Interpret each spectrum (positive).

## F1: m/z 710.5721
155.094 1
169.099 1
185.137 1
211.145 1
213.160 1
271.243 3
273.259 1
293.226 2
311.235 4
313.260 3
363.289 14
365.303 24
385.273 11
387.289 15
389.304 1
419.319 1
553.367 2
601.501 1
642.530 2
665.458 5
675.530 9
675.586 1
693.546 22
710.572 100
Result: diacylglycerol; DG 42:8; C45H72O5; [M+NH4]+. Eluted at 7.7 min.
Annotated peaks: 271.243 C20H31+ | 273.259 C20H33+ | 293.226 C22H29+ | 311.235 C22H31O+ | 363.289 C23H39O3+ | 365.303 C23H41O3+ | 385.273 C25H37O3+ | 387.289 C25H39O3+ | 389.304 C25H41O3+ | 601.501 C42H65O2+ loss of C3H11NO3 | 693.546 C45H73O5+ loss of NH3 | 710.572 C45H76NO5+ (precursor)

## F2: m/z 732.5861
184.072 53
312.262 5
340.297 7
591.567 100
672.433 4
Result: Level 4: C41H83NO7P+. Eluted at 7.7 min.
Annotated peaks: 184.072 C5H15NO4P+

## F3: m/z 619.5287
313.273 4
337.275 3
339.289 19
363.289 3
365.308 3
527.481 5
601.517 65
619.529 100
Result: Ion formula C39H71O5+; adduct and structure open. Class: Glycerolipids. (p = 1.00). Eluted at 7.8 min.
Annotated peaks: 313.273 C19H37O3+ | 337.275 C21H37O3+ | 339.289 C21H39O3+ | 363.289 C23H39O3+ | 527.481 C36H63O2+ loss of C3H8O3 | 601.517 C39H69O4+ loss of H2O | 619.529 C39H71O5+ (precursor)

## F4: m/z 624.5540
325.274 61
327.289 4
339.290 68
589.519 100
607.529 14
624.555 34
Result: Lipid: DG 17:1_18:1 (C38H70O5, [M+NH4]+). Eluted at 7.8 min.
Annotated peaks: 325.274 C20H37O3+ | 327.289 C20H39O3+ | 339.290 C21H39O3+ | 589.519 C38H69O4+ loss of H2O + NH3 | 607.529 C38H71O5+ loss of NH3 | 624.555 C38H74NO5+ (precursor)

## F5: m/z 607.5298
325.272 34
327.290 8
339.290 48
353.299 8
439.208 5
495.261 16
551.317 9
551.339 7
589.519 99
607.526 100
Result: C38H71O5+; most likely C38H70O5 as [M+H]+. No structure assigned. Class: Glycerolipids. (p = 0.95). Eluted at 7.8 min.
Annotated peaks: 325.272 C20H37O3+ | 327.290 C20H39O3+ | 339.290 C21H39O3+ | 589.519 C38H69O4+ loss of H2O | 607.526 C38H71O5+ (precursor)

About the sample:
Species: Homo sapiens
Run details: genotype: PPP1R3B knockdown (shRNA 2640); time: 24 h; strain: HuH-7 Lok; medium: delipidated serum DMEM; treatment: oleic acid 200 uM; method: positive mode QTOF lipidomics; material: cultured hepatoma cells
Dataset: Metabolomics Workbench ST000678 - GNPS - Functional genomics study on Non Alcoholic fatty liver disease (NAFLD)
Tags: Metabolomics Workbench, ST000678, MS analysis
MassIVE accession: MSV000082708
